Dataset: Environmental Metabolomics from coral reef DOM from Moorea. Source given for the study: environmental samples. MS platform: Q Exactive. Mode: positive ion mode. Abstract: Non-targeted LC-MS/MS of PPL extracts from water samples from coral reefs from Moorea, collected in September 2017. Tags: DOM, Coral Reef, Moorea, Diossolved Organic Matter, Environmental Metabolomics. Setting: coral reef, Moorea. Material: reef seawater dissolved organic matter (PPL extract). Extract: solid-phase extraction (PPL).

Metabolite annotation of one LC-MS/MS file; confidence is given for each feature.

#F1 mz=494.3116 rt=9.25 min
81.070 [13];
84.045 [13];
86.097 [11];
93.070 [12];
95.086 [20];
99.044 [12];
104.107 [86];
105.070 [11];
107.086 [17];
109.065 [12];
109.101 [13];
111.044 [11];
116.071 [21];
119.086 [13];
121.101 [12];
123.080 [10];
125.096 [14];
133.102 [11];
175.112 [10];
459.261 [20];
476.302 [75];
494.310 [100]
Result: Composition C27H44NO7+; not identified further. Confidence 0.90.
Assigned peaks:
- 81.070 = C6H9+
- 84.045 = C4H6NO+
- 86.097 = C5H12N+
- 93.070 = C7H9+
- 95.086 = C7H11+
- 99.044 = C5H7O2+
- 104.107 = C5H14NO+
- 105.070 = C8H9+
- 107.086 = C8H11+
- 109.065 = C7H9O+
- 109.101 = C8H13+
- 111.044 = C6H7O2+
- 116.071 = C5H10NO2+
- 119.086 = C9H11+
- 121.101 = C9H13+
- 123.080 = C8H11O+
- 125.096 = C8H13O+
- 133.102 = C10H13+
- 175.112 = C12H15O+
- 476.302 = C27H42NO6+
- 494.310 = C27H44NO7+ precursor

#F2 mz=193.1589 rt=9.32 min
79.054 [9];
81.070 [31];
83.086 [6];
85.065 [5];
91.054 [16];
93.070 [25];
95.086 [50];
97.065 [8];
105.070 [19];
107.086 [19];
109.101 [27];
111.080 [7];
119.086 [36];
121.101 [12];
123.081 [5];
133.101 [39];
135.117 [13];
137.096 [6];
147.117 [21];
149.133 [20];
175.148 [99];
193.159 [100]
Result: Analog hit: FA 14:1 | [M+H-H2O]+ | delta -16.0313 | -CH4. (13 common, 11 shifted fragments) That gives C13H21O+. The formula is firmer than the structure.
Assigned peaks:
- 79.054 = C6H7+
- 81.070 = C6H9+
- 83.086 = C6H11+
- 85.065 = C5H9O+
- 91.054 = C7H7+
- 93.070 = C7H9+
- 95.086 = C7H11+
- 97.065 = C6H9O+
- 105.070 = C8H9+
- 107.086 = C8H11+
- 109.101 = C8H13+
- 111.080 = C7H11O+
- 119.086 = C9H11+
- 121.101 = C9H13+
- 123.081 = C8H11O+
- 133.101 = C10H13+
- 135.117 = C10H15+
- 137.096 = C9H13O+
- 147.117 = C11H15+
- 149.133 = C11H17+
- 175.148 = C13H19+
- 193.159 = C13H21O+ precursor

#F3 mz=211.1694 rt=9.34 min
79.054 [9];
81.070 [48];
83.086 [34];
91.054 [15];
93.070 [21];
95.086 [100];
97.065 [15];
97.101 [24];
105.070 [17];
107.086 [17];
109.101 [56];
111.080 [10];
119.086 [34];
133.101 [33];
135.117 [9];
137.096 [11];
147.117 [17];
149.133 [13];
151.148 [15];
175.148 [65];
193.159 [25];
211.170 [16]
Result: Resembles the [M+H-H2O]+ spectrum of 3-hydroxylauric acid (CCCCCCCCCC(O)CC(=O)O, m/z 199.1693); the precursor differs by +C. 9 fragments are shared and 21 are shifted. That gives C13H23O2+. Treat the relationship as a lead only.
Assigned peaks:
- 79.054 = C6H7+
- 81.070 = C6H9+
- 83.086 = C6H11+
- 91.054 = C7H7+
- 93.070 = C7H9+
- 95.086 = C7H11+
- 97.065 = C6H9O+
- 97.101 = C7H13+
- 105.070 = C8H9+
- 107.086 = C8H11+
- 109.101 = C8H13+
- 111.080 = C7H11O+
- 133.101 = C10H13+
- 135.117 = C10H15+
- 137.096 = C9H13O+
- 147.117 = C11H15+
- 149.133 = C11H17+
- 151.148 = C11H19+
- 175.148 = C13H19+
- 193.159 = C13H21O+
- 211.170 = C13H23O2+ precursor

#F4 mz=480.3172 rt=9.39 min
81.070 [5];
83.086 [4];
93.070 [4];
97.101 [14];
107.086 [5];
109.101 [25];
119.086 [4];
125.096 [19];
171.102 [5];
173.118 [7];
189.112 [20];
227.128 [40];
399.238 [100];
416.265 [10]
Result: Ion C23H46NO9+, likely [M+NH4]+ of C23H42O9; structure open. Confidence 0.94.
Assigned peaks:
- 81.070 = C6H9+
- 83.086 = C6H11+
- 93.070 = C7H9+
- 97.101 = C7H13+
- 107.086 = C8H11+
- 109.101 = C8H13+
- 119.086 = C9H11+
- 125.096 = C8H13O+
- 171.102 = C9H15O3+
- 173.118 = C9H17O3+
- 189.112 = C9H17O4+
- 227.128 = C12H19O4+
- 399.238 = C21H35O7+
- 416.265 = C21H38NO7+

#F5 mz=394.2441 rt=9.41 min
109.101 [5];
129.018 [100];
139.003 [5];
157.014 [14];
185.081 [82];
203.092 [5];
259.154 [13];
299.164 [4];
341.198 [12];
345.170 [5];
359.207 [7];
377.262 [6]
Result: Ion C18H36NO8+, likely [M+NH4]+ of C18H32O8; structure open. Confidence 0.96.
Assigned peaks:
- 109.101 = C8H13+
- 129.018 = C5H5O4+
- 157.014 = C6H5O5+
- 185.081 = C9H13O4+
- 203.092 = C9H15O5+
- 259.154 = C13H23O5+
- 359.207 = C18H31O7+

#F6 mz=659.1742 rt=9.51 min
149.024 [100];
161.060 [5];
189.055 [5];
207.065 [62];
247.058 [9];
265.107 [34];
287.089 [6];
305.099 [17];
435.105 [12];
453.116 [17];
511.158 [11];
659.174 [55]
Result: Ion C33H32NaO13+, likely [M+Na]+ of C33H32O13; structure open. This ion alone may not settle the call. Confidence 0.91.
Assigned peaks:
- 149.024 = C8H5O3+
- 161.060 = C10H9O2+
- 189.055 = C11H9O3+
- 207.065 = C11H11O4+
- 247.058 = C11H12NaO5+
- 265.107 = C14H17O5+
- 287.089 = C14H16NaO5+
- 305.099 = C14H18NaO6+
- 435.105 = C22H20NaO8+
- 453.116 = C22H22NaO9+
- 511.158 = C25H28NaO10+
- 659.174 = C33H32NaO13+ precursor

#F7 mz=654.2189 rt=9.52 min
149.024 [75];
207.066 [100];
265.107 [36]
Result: Ion C33H36NO13+, likely [M+NH4]+ of C33H32O13; structure open. Class: Carboxylic acids and derivatives. Confidence 0.98.
Assigned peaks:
- 149.024 = C8H5O3+
- 207.066 = C11H11O4+
- 265.107 = C14H17O5+

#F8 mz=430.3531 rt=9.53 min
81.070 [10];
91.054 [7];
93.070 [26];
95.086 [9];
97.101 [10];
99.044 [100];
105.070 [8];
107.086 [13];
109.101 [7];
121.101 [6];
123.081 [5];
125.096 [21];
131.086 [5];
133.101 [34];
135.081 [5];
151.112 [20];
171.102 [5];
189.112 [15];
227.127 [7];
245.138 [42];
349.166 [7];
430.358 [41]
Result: Ion formula probably C24H48NO5+. Confidence 0.57.
Assigned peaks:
- 81.070 = C6H9+
- 91.054 = C7H7+
- 93.070 = C7H9+
- 95.086 = C7H11+
- 97.101 = C7H13+
- 99.044 = C5H7O2+
- 105.070 = C8H9+
- 107.086 = C8H11+
- 109.101 = C8H13+
- 121.101 = C9H13+
- 123.081 = C8H11O+
- 125.096 = C8H13O+
- 131.086 = C10H11+
- 133.101 = C10H13+
- 135.081 = C9H11O+
- 151.112 = C10H15O+
- 171.102 = C9H15O3+
- 189.112 = C9H17O4+
- 227.127 = C12H19O4+
- 245.138 = C12H21O5+
- 430.358 = C24H48NO5+ precursor

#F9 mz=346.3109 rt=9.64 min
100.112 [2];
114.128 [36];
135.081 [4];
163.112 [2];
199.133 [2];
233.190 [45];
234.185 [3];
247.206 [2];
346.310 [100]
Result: Ion C23H40NO+, likely [M+H]+ of C23H39NO; structure open. Confidence 0.74.
Assigned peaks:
- 100.112 = C6H14N+
- 114.128 = C7H16N+
- 135.081 = C9H11O+
- 163.112 = C11H15O+
- 233.190 = C16H25O+
- 234.185 = C15H24NO+
- 247.206 = C17H27O+
- 346.310 = C23H40NO+ precursor

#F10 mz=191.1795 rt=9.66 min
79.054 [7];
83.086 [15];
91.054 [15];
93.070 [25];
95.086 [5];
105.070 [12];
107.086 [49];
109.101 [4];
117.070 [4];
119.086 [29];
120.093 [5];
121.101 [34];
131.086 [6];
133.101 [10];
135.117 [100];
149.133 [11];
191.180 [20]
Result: Composition C14H23+; not identified further. Confidence 1.00.
Assigned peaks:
- 79.054 = C6H7+
- 83.086 = C6H11+
- 91.054 = C7H7+
- 93.070 = C7H9+
- 95.086 = C7H11+
- 105.070 = C8H9+
- 107.086 = C8H11+
- 109.101 = C8H13+
- 119.086 = C9H11+
- 121.101 = C9H13+
- 133.101 = C10H13+
- 135.117 = C10H15+
- 149.133 = C11H17+
- 191.180 = C14H23+ precursor

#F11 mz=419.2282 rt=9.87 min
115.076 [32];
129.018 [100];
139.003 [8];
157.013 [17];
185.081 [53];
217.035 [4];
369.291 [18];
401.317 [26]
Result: Ion C20H35O9+, likely [M+H]+ of C20H34O9; structure open. Confidence 0.95.
Assigned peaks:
- 115.076 = C6H11O2+
- 129.018 = C5H5O4+
- 157.013 = C6H5O5+
- 185.081 = C9H13O4+
- 217.035 = C8H9O7+
Ranked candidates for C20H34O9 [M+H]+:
- CCCCOC(=O)COC(=O)CC(O)(CC(=O)OCCCC)C(=O)OCCCC 9%
- CCCCOC(=O)COC(=O)C(O)(CC(=O)OCCCC)CC(=O)OCCCC 7%
- none of these 84%

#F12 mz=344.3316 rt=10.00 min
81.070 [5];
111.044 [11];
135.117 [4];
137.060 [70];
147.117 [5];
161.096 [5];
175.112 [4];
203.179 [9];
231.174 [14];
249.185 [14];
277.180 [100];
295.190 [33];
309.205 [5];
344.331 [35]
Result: No confident match or formula.

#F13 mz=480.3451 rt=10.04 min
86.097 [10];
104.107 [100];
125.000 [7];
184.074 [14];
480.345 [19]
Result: Composition C24H51NO6P+; not identified further. Class: Glycerophospholipids. Confidence 1.00.
Assigned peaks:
- 86.097 = C5H12N+
- 104.107 = C5H14NO+
- 125.000 = C2H6O4P+
- 184.074 = C5H15NO4P+
- 480.345 = C24H51NO6P+ precursor

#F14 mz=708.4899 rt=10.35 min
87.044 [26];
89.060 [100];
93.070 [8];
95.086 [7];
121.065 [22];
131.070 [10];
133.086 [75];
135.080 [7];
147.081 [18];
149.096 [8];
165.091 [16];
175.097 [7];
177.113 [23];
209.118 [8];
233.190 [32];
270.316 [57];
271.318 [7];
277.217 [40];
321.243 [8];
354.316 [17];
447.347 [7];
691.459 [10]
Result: Composition C36H70NO12+; not identified further. Confidence 0.98.
Assigned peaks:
- 87.044 = C4H7O2+
- 89.060 = C4H9O2+
- 93.070 = C7H9+
- 95.086 = C7H11+
- 121.065 = C8H9O+
- 131.070 = C6H11O3+
- 133.086 = C6H13O3+
- 135.080 = C9H11O+
- 147.081 = C10H11O+
- 149.096 = C10H13O+
- 165.091 = C10H13O2+
- 175.097 = C8H15O4+
- 177.113 = C8H17O4+
- 209.118 = C12H17O3+
- 233.190 = C16H25O+
- 270.316 = C18H40N+
- 277.217 = C18H29O2+
- 321.243 = C20H33O3+
- 354.316 = C25H40N+

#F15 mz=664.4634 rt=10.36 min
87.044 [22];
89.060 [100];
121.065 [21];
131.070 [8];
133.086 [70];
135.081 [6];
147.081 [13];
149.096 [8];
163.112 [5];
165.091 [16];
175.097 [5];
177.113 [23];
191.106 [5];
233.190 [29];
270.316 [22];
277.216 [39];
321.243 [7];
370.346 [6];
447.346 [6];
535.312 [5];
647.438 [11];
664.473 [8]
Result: Composition C34H66NO11+; not identified further. Confidence 1.00.
Assigned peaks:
- 87.044 = C4H7O2+
- 89.060 = C4H9O2+
- 121.065 = C8H9O+
- 131.070 = C6H11O3+
- 133.086 = C6H13O3+
- 135.081 = C9H11O+
- 147.081 = C10H11O+
- 149.096 = C10H13O+
- 163.112 = C11H15O+
- 165.091 = C10H13O2+
- 175.097 = C8H15O4+
- 177.113 = C8H17O4+
- 191.106 = C12H15O2+
- 233.190 = C16H25O+
- 270.316 = C18H40N+
- 277.216 = C18H29O2+
- 321.243 = C20H33O3+
- 535.312 = C26H47O11+
- 647.438 = C34H63O11+

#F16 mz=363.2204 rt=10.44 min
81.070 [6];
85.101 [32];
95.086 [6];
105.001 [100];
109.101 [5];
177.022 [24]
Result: Ion C18H35O5S+, likely [M+H]+ of C18H34O5S; structure open. Confidence 0.95.
Assigned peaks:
- 81.070 = C6H9+
- 85.101 = C6H13+
- 95.086 = C7H11+
- 105.001 = C3H5O2S+
- 109.101 = C8H13+
- 177.022 = C6H9O4S+
Ranked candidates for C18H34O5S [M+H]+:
- CCCCCCCCCCCCOC(=O)CCS(=O)CCC(=O)O (in silico) 12%
- none of these 88%

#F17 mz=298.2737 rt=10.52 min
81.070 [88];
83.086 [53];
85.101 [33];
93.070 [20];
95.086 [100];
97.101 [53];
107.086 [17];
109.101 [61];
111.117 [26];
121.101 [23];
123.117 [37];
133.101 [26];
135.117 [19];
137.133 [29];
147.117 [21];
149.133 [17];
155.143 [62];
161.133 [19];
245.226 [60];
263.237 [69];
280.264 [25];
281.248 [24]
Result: Composition C18H36NO2+; not identified further. Confidence 1.00.
Assigned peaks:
- 81.070 = C6H9+
- 83.086 = C6H11+
- 85.101 = C6H13+
- 93.070 = C7H9+
- 95.086 = C7H11+
- 97.101 = C7H13+
- 107.086 = C8H11+
- 109.101 = C8H13+
- 111.117 = C8H15+
- 121.101 = C9H13+
- 123.117 = C9H15+
- 133.101 = C10H13+
- 135.117 = C10H15+
- 137.133 = C10H17+
- 147.117 = C11H15+
- 149.133 = C11H17+
- 155.143 = C10H19O+
- 161.133 = C12H17+
- 245.226 = C18H29+
- 263.237 = C18H31O+
- 280.264 = C18H34NO+
- 281.248 = C18H33O2+

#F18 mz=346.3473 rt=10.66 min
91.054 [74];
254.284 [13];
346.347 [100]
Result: Composition C24H44N+; not identified further. Class: Benzene and substituted derivatives. Confidence 1.00.
Assigned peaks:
- 91.054 = C7H7+
- 254.284 = C17H36N+
- 346.347 = C24H44N+ precursor
Ranked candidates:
- benzyl-dimethyl-pentadecylazanium, CCCCCCCCCCCCCCC[N+](C)(C)Cc1ccccc1 as [M]+ 30%
- N-benzylheptadecan-1-amine, CCCCCCCCCCCCCCCCCNCc1ccccc1 as [M+H]+ 10%
- N-benzyl-N-methylhexadecan-1-amine, CCCCCCCCCCCCCCCCN(C)Cc1ccccc1 as [M+H]+ 3%
- none of these 57%

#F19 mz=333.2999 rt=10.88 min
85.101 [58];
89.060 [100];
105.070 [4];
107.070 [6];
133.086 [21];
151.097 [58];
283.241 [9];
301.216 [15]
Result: Composition C19H41O4+; not identified further. Confidence 1.00.
Assigned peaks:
- 85.101 = C6H13+
- 105.070 = C8H9+
- 107.070 = C4H11O3+
- 151.097 = C6H15O4+

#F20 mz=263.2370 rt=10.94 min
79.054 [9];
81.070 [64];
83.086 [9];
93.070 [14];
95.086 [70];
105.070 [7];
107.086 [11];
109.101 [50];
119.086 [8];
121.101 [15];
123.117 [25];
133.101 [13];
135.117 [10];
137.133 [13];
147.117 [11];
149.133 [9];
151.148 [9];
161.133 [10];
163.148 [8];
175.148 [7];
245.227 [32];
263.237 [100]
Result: Composition C18H31O+; not identified further. Confidence 1.00.
Assigned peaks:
- 79.054 = C6H7+
- 81.070 = C6H9+
- 83.086 = C6H11+
- 93.070 = C7H9+
- 95.086 = C7H11+
- 105.070 = C8H9+
- 107.086 = C8H11+
- 109.101 = C8H13+
- 119.086 = C9H11+
- 121.101 = C9H13+
- 123.117 = C9H15+
- 133.101 = C10H13+
- 135.117 = C10H15+
- 137.133 = C10H17+
- 147.117 = C11H15+
- 149.133 = C11H17+
- 151.148 = C11H19+
- 161.133 = C12H17+
- 163.148 = C12H19+
- 175.148 = C13H19+
- 245.227 = C18H29+
- 263.237 = C18H31O+ precursor

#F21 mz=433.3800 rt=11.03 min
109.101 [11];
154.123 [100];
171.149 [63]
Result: Composition C27H49N2O2+; not identified further. Confidence 0.99.
Assigned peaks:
- 109.101 = C8H13+
- 154.123 = C9H16NO+
- 171.149 = C9H19N2O+

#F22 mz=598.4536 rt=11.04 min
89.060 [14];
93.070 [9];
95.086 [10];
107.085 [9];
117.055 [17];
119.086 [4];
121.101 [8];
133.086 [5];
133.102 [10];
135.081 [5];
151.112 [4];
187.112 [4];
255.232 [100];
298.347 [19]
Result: Ion C30H64NO10+, likely [M+NH4]+ of C30H60O10; structure open. Confidence 0.95.
Assigned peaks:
- 89.060 = C4H9O2+
- 93.070 = C7H9+
- 95.086 = C7H11+
- 107.085 = C8H11+
- 117.055 = C5H9O3+
- 119.086 = C9H11+
- 121.101 = C9H13+
- 133.086 = C6H13O3+
- 133.102 = C10H13+
- 135.081 = C9H11O+
- 151.112 = C10H15O+
- 187.112 = C13H15O+
- 255.232 = C16H31O2+
- 298.347 = C20H44N+
Ranked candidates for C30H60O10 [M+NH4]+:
- CCCCCCCCCCCCCC(=O)OCCOCCOCCOCCOCCOCCOCCOCCO 27%
- none of these 73%

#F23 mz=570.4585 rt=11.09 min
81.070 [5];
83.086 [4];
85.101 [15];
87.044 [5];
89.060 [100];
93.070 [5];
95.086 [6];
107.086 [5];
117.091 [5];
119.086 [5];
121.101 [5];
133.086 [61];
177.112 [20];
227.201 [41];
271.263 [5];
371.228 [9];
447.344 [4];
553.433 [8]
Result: Ion C29H64NO9+, likely [M+NH4]+ of C29H60O9; structure open. Class: Organooxygen compounds. Confidence 0.94.
Assigned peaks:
- 81.070 = C6H9+
- 83.086 = C6H11+
- 85.101 = C6H13+
- 87.044 = C4H7O2+
- 89.060 = C4H9O2+
- 93.070 = C7H9+
- 95.086 = C7H11+
- 107.086 = C8H11+
- 117.091 = C6H13O2+
- 119.086 = C9H11+
- 121.101 = C9H13+
- 133.086 = C6H13O3+
- 177.112 = C8H17O4+
- 227.201 = C14H27O2+
- 271.263 = C17H35O2+
- 371.228 = C16H35O9+
- 553.433 = C29H61O9+
Ranked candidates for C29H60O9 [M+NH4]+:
- CCCCCCCCCCCCCOCCOCCOCCOCCOCCOCCOCCOCCO 30%
- CC(C)CCCCCCCCCCOCCOCCOCCOCCOCCOCCOCCOCCO 7%
- none of these 63%

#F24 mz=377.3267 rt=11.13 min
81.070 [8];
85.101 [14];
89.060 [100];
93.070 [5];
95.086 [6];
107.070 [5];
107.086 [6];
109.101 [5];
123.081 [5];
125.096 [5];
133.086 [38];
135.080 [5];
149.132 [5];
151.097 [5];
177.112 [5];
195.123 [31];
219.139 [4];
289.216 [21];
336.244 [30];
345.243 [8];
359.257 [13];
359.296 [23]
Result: Ion C21H45O5+, likely [M+H]+ of C21H44O5; structure open. Confidence 0.95.
Assigned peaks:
- 81.070 = C6H9+
- 85.101 = C6H13+
- 93.070 = C7H9+
- 95.086 = C7H11+
- 107.070 = C4H11O3+
- 107.086 = C8H11+
- 109.101 = C8H13+
- 123.081 = C8H11O+
- 125.096 = C8H13O+
- 135.080 = C9H11O+
- 149.132 = C11H17+
- 151.097 = C6H15O4+
- 195.123 = C8H19O5+
Ranked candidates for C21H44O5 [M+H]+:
- 2-[2-[2-(2-tridecoxyethoxy)ethoxy]ethoxy]ethanol, CCCCCCCCCCCCCOCCOCCOCCOCCO 51%
- none of these 49%

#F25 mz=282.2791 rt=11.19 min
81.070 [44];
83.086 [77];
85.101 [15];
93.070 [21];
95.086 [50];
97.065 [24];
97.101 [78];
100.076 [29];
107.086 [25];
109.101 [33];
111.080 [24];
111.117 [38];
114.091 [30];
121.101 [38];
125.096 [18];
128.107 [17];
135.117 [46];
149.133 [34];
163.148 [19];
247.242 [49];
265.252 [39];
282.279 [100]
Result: Composition C18H36NO+; not identified further. Class: Fatty Acyls. Confidence 1.00.
Assigned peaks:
- 81.070 = C6H9+
- 83.086 = C6H11+
- 85.101 = C6H13+
- 93.070 = C7H9+
- 95.086 = C7H11+
- 97.065 = C6H9O+
- 97.101 = C7H13+
- 100.076 = C5H10NO+
- 107.086 = C8H11+
- 109.101 = C8H13+
- 111.080 = C7H11O+
- 111.117 = C8H15+
- 114.091 = C6H12NO+
- 121.101 = C9H13+
- 125.096 = C8H13O+
- 128.107 = C7H14NO+
- 135.117 = C10H15+
- 149.133 = C11H17+
- 247.242 = C18H31+
- 265.252 = C18H33O+
- 282.279 = C18H36NO+ precursor
